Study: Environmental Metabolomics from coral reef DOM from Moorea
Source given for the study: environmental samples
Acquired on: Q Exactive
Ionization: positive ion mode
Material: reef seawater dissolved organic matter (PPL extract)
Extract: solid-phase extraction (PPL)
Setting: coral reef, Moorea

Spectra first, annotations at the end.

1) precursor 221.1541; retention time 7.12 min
79.0545 4 C6H7+ (loss of C8H14O2)
81.0702 4 C6H9+ (loss of C8H12O2)
91.0544 4 C7H7+ (loss of C7H14O2)
93.0700 5 C7H9+ (loss of C7H12O2)
95.0856 7 C7H11+ (loss of C7H10O2)
105.0700 8 C8H9+ (loss of C6H12O2)
107.0857 13 C8H11+ (loss of C6H10O2)
109.1014 6 C8H13+ (loss of C6H8O2)
119.0857 10 C9H11+ (loss of C5H10O2)
121.1013 4 C9H13+ (loss of C5H8O2)
123.0806 6 C8H11O+ (loss of C6H10O)
133.0650 8 C9H9O+ (loss of C5H12O)
133.1013 6 C10H13+ (loss of C4H8O2)
135.0807 5 C9H11O+ (loss of C5H10O)
135.1169 4 C10H15+ (loss of C4H6O2)
137.0600 4 C8H9O2+ (loss of C6H12)
137.0964 7 C9H13O+ (loss of C5H8O)
147.0444 5
147.0807 8 C10H11O+ (loss of C4H10O)
147.1170 4 C11H15+ (loss of C3H6O2)
151.0754 4 C9H11O2+ (loss of C5H10)
153.0913 30 C9H13O2+ (loss of C5H8)
161.0601 13
161.0963 6 C11H13O+ (loss of C3H8O)
161.1327 6 C12H17+ (loss of C2H4O2)
163.1120 5 C11H15O+ (loss of C3H6O)
165.0913 37 C10H13O2+ (loss of C4H8)
170.1092 4
175.1484 3 C13H19+ (loss of CH2O2)
179.0712 4
179.1433 9 C12H19O+ (loss of C2H2O)
185.1327 6 C14H17+ (loss of 2 H2O)
193.0860 4
193.1589 55 C13H21O+ (loss of CO)
203.1434 15 C14H19O+ (loss of H2O)
221.1540 100 C14H21O2+ precursor
2) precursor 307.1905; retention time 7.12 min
81.0701 6 C6H9+
93.0701 5 C7H9+
95.0857 7 C7H11+
97.0650 5 C6H9O+
107.0858 6 C8H11+
109.0650 10 C7H9O+ (loss of C11H18O3)
119.0858 7 C9H11+ (loss of C9H16O4)
123.0807 15 C8H11O+ (loss of C10H16O3)
127.0756 5 C7H11O2+ (loss of C11H16O2)
133.1014 6 C10H13+ (loss of C8H14O4)
135.0808 4 C9H11O+ (loss of C9H16O3)
145.1014 6 C11H13+ (loss of C7H14O4)
149.0963 5 C10H13O+ (loss of C8H14O3)
151.0757 100 C9H11O2+ (loss of C9H16O2)
159.1172 6 C12H15+ (loss of C6H12O4)
171.1172 5 C13H15+ (loss of C5H12O4)
173.0962 6 C12H13O+ (loss of C6H14O3)
173.1330 5 C13H17+ (loss of C5H10O4)
187.1123 8 C13H15O+ (loss of C5H12O3)
189.1277 30 C13H17O+ (loss of C5H10O3)
194.1625 14
201.1275 7 C14H17O+ (loss of C4H10O3)
207.1384 43 C13H19O2+ (loss of C5H8O2)
221.1538 5 C14H21O2+ (loss of C4H6O2)
222.1575 25
229.1230 7 C15H17O2+ (loss of C3H10O2)
233.1173 5 C14H17O3+ (loss of C4H10O)
240.1680 14
243.1387 5 C16H19O2+ (loss of C2H8O2)
247.1328 6 C15H19O3+ (loss of C3H8O)
249.1485 5 C15H21O3+ (loss of C3H6O)
261.1490 5 C16H21O3+ (loss of C2H6O)
271.1697 5 C18H23O2+ (loss of 2 H2O)
289.1437 7
289.1800 12 C18H25O3+ (loss of H2O)
307.1900 27 C18H27O4+ precursor
3) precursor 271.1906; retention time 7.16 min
79.0545 5 C6H7+ (loss of C9H20O4)
81.0702 13 C6H9+ (loss of C9H18O4)
83.0493 5 C5H7O+ (loss of C10H20O3)
85.1014 24 C6H13+ (loss of C9H14O4)
93.0700 5 C7H9+ (loss of C8H18O4)
95.0856 17 C7H11+ (loss of C8H16O4)
97.0650 17 C6H9O+ (loss of C9H18O3)
99.0806 5 C6H11O+ (loss of C9H16O3)
101.0599 12 C5H9O2+ (loss of C10H18O2)
105.0700 6 C8H9+ (loss of C7H18O4)
107.0857 4 C8H11+ (loss of C7H16O4)
109.0650 5 C7H9O+ (loss of C8H18O3)
109.1014 9 C8H13+ (loss of C7H14O4)
111.0442 10 C6H7O2+ (loss of C9H20O2)
113.0599 11 C6H9O2+ (loss of C9H18O2)
113.0962 31 C7H13O+ (loss of C8H14O3)
115.0392 6 C5H7O3+ (loss of C10H20O)
119.0857 11 C9H11+ (loss of C6H16O4)
123.0806 7 C8H11O+ (loss of C7H16O3)
125.0599 12 C7H9O2+ (loss of C8H18O2)
127.0755 5 C7H11O2+ (loss of C8H16O2)
127.1120 6 C8H15O+ (loss of C7H12O3)
129.0548 24 C6H9O3+ (loss of C9H18O)
133.1013 7 C10H13+ (loss of C5H14O4)
137.0963 6 C9H13O+ (loss of C6H14O3)
141.0911 4 C8H13O2+ (loss of C7H14O2)
155.1069 8 C9H15O2+ (loss of C6H12O2)
161.1328 11 C12H17+ (loss of C3H10O4)
175.1485 8 C13H19+ (loss of C2H8O4)
177.1276 4 C12H17O+ (loss of C3H10O3)
179.1432 10 C12H19O+ (loss of C3H8O3)
193.1590 74 C13H21O+ (loss of C2H6O3)
203.1433 8 C14H19O+ (loss of CH8O3)
221.1540 100 C14H21O2+ (loss of CH6O2)
239.1645 16 C14H23O3+ (loss of CH4O)
253.1800 8 C15H25O3+ (loss of H2O)
4) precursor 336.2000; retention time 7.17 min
101.0600 26 C5H9O2+
111.0443 10 C6H7O2+
115.0756 100 C6H11O2+
129.0549 8 C6H9O3+
147.0654 3
169.0862 2
183.1020 4 C10H15O3+ (loss of C5H15NO4)
187.0968 9 C9H15O4+ (loss of C6H15NO3)
241.1436 3
259.1545 7 C13H23O5+ (loss of C2H7NO2)
301.1651 25 C15H25O6+ (loss of H2O + NH3)
5) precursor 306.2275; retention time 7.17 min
79.0545 5 C6H7+
81.0701 6 C6H9+
85.1014 7 C6H13+
91.0544 2
95.0857 9 C7H11+
97.0650 5 C6H9O+
99.0805 8 C6H11O+
101.0599 5 C5H9O2+
109.0650 3
109.1014 4
111.0442 5 C6H7O2+ (loss of C9H25NO3)
113.0598 5 C6H9O2+ (loss of C9H23NO3)
113.0962 11 C7H13O+ (loss of C8H19NO4)
119.0857 5 C9H11+ (loss of C6H21NO5)
123.0806 4 C8H11O+ (loss of C7H21NO4)
125.0599 5 C7H9O2+ (loss of C8H23NO3)
127.1119 2
129.0548 14 C6H9O3+ (loss of C9H23NO2)
133.1013 3
137.0600 8 C8H9O2+ (loss of C7H23NO3)
137.0962 6 C9H13O+ (loss of C6H19NO4)
141.0912 6 C8H13O2+ (loss of C7H19NO3)
155.1069 11 C9H15O2+ (loss of C6H17NO3)
161.0810 2
161.1327 6 C12H17+ (loss of C3H15NO5)
175.1484 10 C13H19+ (loss of C2H13NO5)
177.1274 3
179.1432 7 C12H19O+ (loss of C3H13NO4)
185.1329 2
193.1590 54 C13H21O+ (loss of C2H11NO4)
203.1436 5 C14H19O+ (loss of CH13NO4)
221.1541 100 C14H21O2+ (loss of CH11NO3)
239.1646 59 C14H23O3+ (loss of CH9NO2)
253.1800 12 C15H25O3+ (loss of 2 H2O + NH3)
257.1750 7 C14H25O4+ (loss of CH7NO)
289.2012 4 C15H29O5+ (loss of NH3)
6) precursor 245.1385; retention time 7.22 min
79.0546 3
81.0703 4 C6H9+ (loss of C6H12O5)
83.0494 28 C5H7O+ (loss of C7H14O4)
85.0287 4 C4H5O2+ (loss of C8H16O3)
93.0700 6 C7H9+ (loss of C5H12O5)
95.0857 11 C7H11+ (loss of C5H10O5)
101.0599 48 C5H9O2+ (loss of C7H12O3)
107.0856 7 C8H11+ (loss of C4H10O5)
111.0443 100 C6H7O2+ (loss of C6H14O3)
121.1013 6 C9H13+ (loss of C3H8O5)
123.0805 4 C8H11O+ (loss of C4H10O4)
125.0962 7 C8H13O+ (loss of C4H8O4)
129.0548 61 C6H9O3+ (loss of C6H12O2)
135.0806 4 C9H11O+ (loss of C3H10O4)
135.1169 3
139.0755 5 C8H11O2+ (loss of C4H10O3)
139.1120 3
141.0912 4 C8H13O2+ (loss of C4H8O3)
143.0858 3
145.1013 3
147.0654 15 C6H11O4+ (loss of C6H10O)
153.0913 20 C9H13O2+ (loss of C3H8O3)
157.1018 3
163.0759 3
163.1120 3
169.0864 20 C9H13O3+ (loss of C3H8O2)
171.1171 3
181.0861 11 C10H13O3+ (loss of C2H8O2)
185.0967 4
185.1330 5
187.0968 30 C9H15O4+ (loss of C3H6O)
199.0964 4
199.1114 3
227.1070 3
227.1276 5 C12H19O4+ (loss of H2O)
245.1382 81 C12H21O5+ precursor
7) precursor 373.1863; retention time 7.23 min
81.0703 4
83.0494 13 C5H7O+
85.0286 3
93.0700 3
95.0857 7 C7H11+
101.0599 23 C5H9O2+
105.0702 3
107.0854 3
109.0648 3
111.0442 61 C6H7O2+
114.0915 6
119.0860 2
123.0805 3
129.0548 32 C6H9O3+
141.0908 3
145.1014 2
147.0655 8 C6H11O4+
169.0863 17 C9H13O3+
187.0968 100 C9H15O4+ (loss of C9H14O4)
217.1051 6
227.1277 11 C12H19O4+ (loss of C6H10O4)
245.1382 3
355.1544 2
355.1917 2
373.1842 80 C18H29O8+ precursor
8) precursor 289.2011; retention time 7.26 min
79.0545 12 C6H7+
81.0702 14 C6H9+
83.0494 7 C5H7O+
85.1014 42 C6H13+
91.0544 6 C7H7+ (loss of C8H22O5)
93.0701 5 C7H9+ (loss of C8H20O5)
95.0857 26 C7H11+ (loss of C8H18O5)
97.0650 10 C6H9O+ (loss of C9H20O4)
99.0806 17 C6H11O+ (loss of C9H18O4)
101.0599 7 C5H9O2+ (loss of C10H20O3)
105.0701 7 C8H9+ (loss of C7H20O5)
109.0650 6 C7H9O+ (loss of C8H20O4)
109.1014 9 C8H13+ (loss of C7H16O5)
111.0442 34 C6H7O2+ (loss of C9H22O3)
113.0600 5 C6H9O2+ (loss of C9H20O3)
113.0963 60 C7H13O+ (loss of C8H16O4)
115.0755 12 C6H11O2+ (loss of C9H18O3)
119.0858 12 C9H11+ (loss of C6H18O5)
123.0806 11 C8H11O+ (loss of C7H18O4)
125.0599 5 C7H9O2+ (loss of C8H20O3)
127.0755 15 C7H11O2+ (loss of C8H18O3)
129.0548 21 C6H9O3+ (loss of C9H20O2)
133.1013 6 C10H13+ (loss of C5H16O5)
137.0600 10 C8H9O2+ (loss of C7H20O3)
137.0963 10 C9H13O+ (loss of C6H16O4)
143.0705 6 C7H11O3+ (loss of C8H18O2)
155.1069 34 C9H15O2+ (loss of C6H14O3)
161.1328 8 C12H17+ (loss of C3H12O5)
175.1485 16 C13H19+ (loss of C2H10O5)
177.1277 21 C12H17O+ (loss of C3H12O4)
179.1432 6 C12H19O+ (loss of C3H10O4)
193.1590 56 C13H21O+ (loss of C2H8O4)
203.1435 7 C14H19O+ (loss of CH10O4)
221.1541 100 C14H21O2+ (loss of CH8O3)
239.1645 18 C14H23O3+ (loss of CH6O2)
253.1801 10 C15H25O3+ (loss of 2 H2O)
9) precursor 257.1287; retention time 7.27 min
79.0545 8 C6H7+ (loss of C9H10N2O2)
81.0701 6 C6H9+ (loss of C9H8N2O2)
85.1014 7
95.0856 14 C7H11+ (loss of C8H6N2O2)
97.0649 9 C6H9O+ (loss of C9H8N2O)
99.0806 9 C6H11O+ (loss of C9H6N2O)
109.1013 7 C8H13+ (loss of C7H4N2O2)
111.0443 6 C6H7O2+ (loss of C9H10N2)
113.0962 9 C7H13O+ (loss of C8H4N2O)
119.0857 8 C9H11+ (loss of C6H6N2O2)
123.0807 7 C8H11O+ (loss of C7H6N2O)
133.1012 6 C10H13+ (loss of C5H4N2O2)
137.0965 8 C9H13O+ (loss of C6H4N2O)
155.1070 9
165.0914 6 C10H13O2+ (loss of C5H4N2)
175.1484 6
179.1066 6 C11H15O2+ (loss of C4H2N2)
184.1124 11 C13H14N+ (loss of C2H3NO2)
193.1590 32
197.0828 9 C13H11NO+•
200.0944 15 C12H12N2O+•
201.1392 12 C13H17N2+ (loss of C2O2)
212.1075 21 C14H14NO+ (loss of CH3NO)
213.0662 8 C12H9N2O2+ (loss of C3H8)
214.1075 6
221.1539 23
227.0817 8 C13H11N2O2+ (loss of C2H6)
228.0894 45 C13H12N2O2+•
229.0984 39 C13H13N2O2+ (loss of C2H4)
229.1338 68 C14H17N2O+ (loss of CO)
239.1640 12
240.1027 9 C15H14NO2+ (loss of NH3)
240.1751 15
241.0975 12 C14H13N2O2+ (loss of CH4)
242.1054 66 C14H14N2O2+•
257.1293 100 C15H17N2O2+ precursor
10) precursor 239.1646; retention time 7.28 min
81.0701 7 C6H9+ (loss of C8H14O3)
91.0543 7 C7H7+ (loss of C7H16O3)
93.0699 14 C7H9+ (loss of C7H14O3)
95.0493 6 C6H7O+ (loss of C8H16O2)
95.0856 10 C7H11+ (loss of C7H12O3)
97.0650 10 C6H9O+ (loss of C8H14O2)
99.0805 6 C6H11O+ (loss of C8H12O2)
105.0337 16 C7H5O+ (loss of C7H18O2)
105.0700 13 C8H9+ (loss of C6H14O3)
107.0856 25 C8H11+ (loss of C6H12O3)
109.1013 12 C8H13+ (loss of C6H10O3)
111.0443 6 C6H7O2+ (loss of C8H16O)
113.0598 7 C6H9O2+ (loss of C8H14O)
119.0857 15 C9H11+ (loss of C5H12O3)
121.0649 9 C8H9O+ (loss of C6H14O2)
121.1014 14 C9H13+ (loss of C5H10O3)
123.0805 41 C8H11O+ (loss of C6H12O2)
133.1013 35 C10H13+ (loss of C4H10O3)
135.1169 21 C10H15+ (loss of C4H8O3)
137.0963 11 C9H13O+ (loss of C5H10O2)
147.0806 8
147.1171 6 C11H15+ (loss of C3H8O3)
151.1122 7 C10H15O+ (loss of C4H8O2)
155.1069 9 C9H15O2+ (loss of C5H8O)
161.0963 40 C11H13O+ (loss of C3H10O2)
161.1328 6 C12H17+ (loss of C2H6O3)
163.0755 14
163.1119 7 C11H15O+ (loss of C3H8O2)
165.0909 7 C10H13O2+ (loss of C4H10O)
179.1068 100 C11H15O2+ (loss of C3H8O)
193.1224 6 C12H17O2+ (loss of C2H6O)
193.1588 15 C13H21O+ (loss of CH2O2)
207.1019 10
221.1182 7
221.1538 22 C14H21O2+ (loss of H2O)
239.1641 24 C14H23O3+ precursor
11) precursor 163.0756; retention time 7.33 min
105.0337 100 C7H5O+ (loss of C3H6O)
163.0756 33 C10H11O2+ precursor
12) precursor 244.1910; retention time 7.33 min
81.0701 8 C6H9+ (loss of C7H17NO3)
83.0857 7 C6H11+ (loss of C7H15NO3)
93.0700 4 C7H9+ (loss of C6H17NO3)
95.0856 7 C7H11+ (loss of C6H15NO3)
97.0649 3
97.1012 5 C7H13+ (loss of C6H13NO3)
107.0856 7 C8H11+ (loss of C5H15NO3)
109.1012 2
111.0805 3
121.1013 7 C9H13+ (loss of C4H13NO3)
124.1122 3
138.1278 2
149.0962 3
163.1483 16 C12H19+ (loss of CH7NO3)
173.1326 5 C13H17+ (loss of H9NO3)
177.0911 3
180.1748 30 C12H22N+ (loss of CH2O2 + H2O)
181.1588 6 C12H21O+ (loss of CH5NO2)
198.1854 6 C12H24NO+ (loss of CH2O2)
208.1697 6 C13H22NO+ (loss of 2 H2O)
226.1804 100 C13H24NO2+ (loss of H2O)
13) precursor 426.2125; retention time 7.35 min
83.0493 5 C5H7O+
89.0597 2
95.0855 2
99.0443 4
101.0598 26 C5H9O2+
103.0390 8 C4H7O3+
107.0858 2
108.0446 5
111.0441 30 C6H7O2+
119.0855 2
129.0547 42 C6H9O3+
136.0394 12
145.1012 2
147.0653 45 C6H11O4+
154.0500 47 C7H8NO3+
159.1166 2
166.0501 5 C8H8NO3+
183.1017 5 C10H15O3+
201.1119 16 C10H17O4+
208.0970 100 C11H14NO3+
271.1324 2
285.1485 4
303.1586 2
313.1426 4
317.1377 2
331.1535 4 C19H23O5+ (loss of C2H9NO3)
336.1449 3
345.1697 4 C20H25O5+ (loss of CH7NO3)
359.1488 4
363.1801 3
373.1612 4
373.2057 2
377.1596 5 C20H25O7+ (loss of CH7NO)
391.1735 7
409.1849 5 C21H29O8+ (loss of NH3)
14) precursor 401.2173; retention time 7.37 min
81.0701 4
83.0493 9 C5H7O+
93.0698 3
95.0491 3
95.0855 3
97.0649 3
99.0441 7 C5H7O2+
101.0598 33 C5H9O2+
105.0700 3
107.0856 4 C8H11+
109.0647 3
111.0441 58 C6H7O2+
119.0858 4 C9H11+
121.0650 4
121.1012 3
123.0442 5 C7H7O2+
125.0598 8 C7H9O2+
129.0547 69 C6H9O3+
131.0855 2
141.0545 7 C7H9O3+
147.0653 43 C6H11O4+
149.0598 3
153.0912 3
157.1019 3
159.1167 3
167.0705 12 C9H11O3+
183.1018 28 C10H15O3+
201.1122 83 C10H17O4+
205.1222 3
223.1331 100 C13H19O3+ (loss of C7H14O5)
251.1278 53 C14H19O4+ (loss of C6H14O4)
255.1595 6 C14H23O4+ (loss of C6H10O4)
295.1537 8 C16H23O5+ (loss of C4H10O3)
329.1608 3
352.1467 3
383.1829 3
15) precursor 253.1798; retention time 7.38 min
81.0700 15 C6H9+ (loss of C9H16O3)
93.0699 17 C7H9+ (loss of C8H16O3)
95.0856 18 C7H11+ (loss of C8H14O3)
99.0440 13 C5H7O2+ (loss of C10H18O)
105.0699 22 C8H9+ (loss of C7H16O3)
107.0856 21 C8H11+ (loss of C7H14O3)
109.0648 14 C7H9O+ (loss of C8H16O2)
109.1012 16 C8H13+ (loss of C7H12O3)
119.0856 32 C9H11+ (loss of C6H14O3)
121.1012 22 C9H13+ (loss of C6H12O3)
123.0806 12 C8H11O+ (loss of C7H14O2)
133.1012 31 C10H13+ (loss of C5H12O3)
136.0884 14 C9H12O+•
137.0962 12 C9H13O+ (loss of C6H12O2)
143.0856 15
147.0805 13
147.1169 28 C11H15+ (loss of C4H10O3)
157.1013 27 C12H13+ (loss of C3H12O3)
159.1169 46 C12H15+ (loss of C3H10O3)
161.0962 26
161.1326 13 C12H17+ (loss of C3H8O3)
173.1326 39 C13H17+ (loss of C2H8O3)
175.1118 29 C12H15O+ (loss of C3H10O2)
177.1274 58 C12H17O+ (loss of C3H8O2)
189.1272 12 C13H17O+ (loss of C2H8O2)
191.1429 12 C13H19O+ (loss of C2H6O2)
193.0857 12
193.1225 18 C12H17O2+ (loss of C3H8O)
199.1481 24 C15H19+ (loss of 3 H2O)
207.1380 14 C13H19O2+ (loss of C2H6O)
217.1230 15
217.1586 27 C15H21O+ (loss of 2 H2O)
221.1170 14
235.1329 32
235.1696 34 C15H23O2+ (loss of H2O)
253.1809 100 C15H25O3+ precursor
16) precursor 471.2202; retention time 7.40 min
83.0492 1 C5H7O+
101.0597 3 C5H9O2+
111.0441 10 C6H7O2+
129.0547 4 C6H9O3+
147.0649 1
169.0861 3 C9H13O3+
187.0967 5 C9H15O4+
191.0680 1
227.0892 32 C9H16NaO5+
245.1383 10 C12H21O5+
267.1202 17 C12H20NaO5+
413.1786 5 C18H30NaO9+ (loss of C3H6O)
471.2205 100 C21H36NaO10+ precursor
17) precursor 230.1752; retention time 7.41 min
79.0544 3
81.0700 4 C6H9+ (loss of C6H15NO3)
83.0856 2
93.0699 6 C7H9+ (loss of C5H15NO3)
95.0855 4 C7H11+ (loss of C5H13NO3)
97.0648 7 C6H9O+ (loss of C6H15NO2)
107.0855 7 C8H11+ (loss of C4H13NO3)
109.1012 2
111.0804 2
111.1168 3
121.1011 3
135.1168 34 C10H15+ (loss of C2H9NO3)
145.1011 4
152.1434 18 C10H18N+ (loss of C2H6O3)
153.1274 22 C10H17O+ (loss of C2H7NO2)
163.1118 7 C11H15O+ (loss of CH9NO2)
170.1539 7 C10H20NO+ (loss of C2H4O2)
180.1382 6 C11H18NO+ (loss of CH6O2)
181.1223 3
198.1488 100 C11H20NO2+ (loss of CH4O)
199.1328 2
18) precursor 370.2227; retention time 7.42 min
81.0700 3
95.0492 6 C6H7O+
107.0854 3
119.0855 3
135.0805 3
145.1015 3
149.0962 10 C10H13O+
161.0962 3
163.1118 4
187.1117 7 C13H15O+ (loss of C6H17NO5)
191.1067 4
205.1225 11 C13H17O2+ (loss of C6H15NO4)
215.1069 6
229.1797 9 C13H25O3+ (loss of C6H7NO3)
233.1174 14
245.1528 3
251.1278 11 C14H19O4+ (loss of C5H13NO2)
261.1121 4
271.1693 3
275.1301 3
275.1602 3
289.1431 3
289.1794 7 C18H25O3+ (loss of CH7NO3)
291.1589 4
293.1375 3
303.1223 3
307.1536 5 C17H23O5+ (loss of C2H9NO)
307.1897 3
317.1746 7 C19H25O4+ (loss of 2 H2O + NH3)
321.1324 4
321.1696 3
335.1495 7
335.1852 100 C19H27O5+ (loss of H2O + NH3)
353.1587 9
353.1962 13 C19H29O6+ (loss of NH3)
370.2238 5 C19H32NO6+ precursor

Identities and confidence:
1 (221.1541): Ion formula C14H21O2+; adduct and structure open. Estimated probability 1.00. Co-elutes with 3, which gives this ion as a fragment: possibly formed in the source.
2 (307.1905): Ion formula C18H27O4+; adduct and structure open.
3 (271.1906): Ion C15H27O4+, likely [M+H]+ of C15H26O4; structure open.
4 (336.2000): Ion C15H30NO7+, likely [M+NH4]+ of C15H26O7; structure open. Estimated probability 0.99.
5 (306.2275): Ion C15H32NO5+, likely [M+NH4]+ of C15H28O5; structure open. Estimated probability 0.96.
6 (245.1385): Ion formula C12H21O5+; adduct and structure open. Estimated probability 0.99.
7 (373.1863): Ion formula C18H29O8+; adduct and structure open.
8 (289.2011): Ion C15H29O5+, likely [M+H]+ of C15H28O5; structure open.
9 (257.1287): Ion formula C15H17N2O2+; adduct and structure open.
10 (239.1646): Ion formula C14H23O3+; adduct and structure open. Possibly an in-source product of 8.
11 (163.0756): Ion formula C10H11O2+; adduct and structure open.
12 (244.1910): Ion C13H26NO3+, likely [M+H]+ of C13H25NO3; structure open. Estimated probability 0.98.
Possible structures for C13H25NO3 [M+H]+ (probability): 13-amino-13-oxotridecanoic acid, NC(=O)CCCCCCCCCCCC(=O)O (in silico): 21%; something else: 79%
13 (426.2125): Ion formula probably C21H32NO8+. Estimated probability 0.84.
14 (401.2173): Ion formula C20H33O8+; adduct and structure open.
15 (253.1798): Ion C15H25O3+, likely [M+H]+ of C15H24O3; structure open.
16 (471.2202): Ion C21H36NaO10+, likely [M+Na]+ of C21H36O10; structure open. Estimated probability 0.99.
17 (230.1752): Ion C12H24NO3+, likely [M+H]+ of C12H23NO3; structure open. Likely class: Fatty Acyls.
18 (370.2227): Ion C19H32NO6+, likely [M+NH4]+ of C19H28O6; structure open. Estimated probability 0.97.
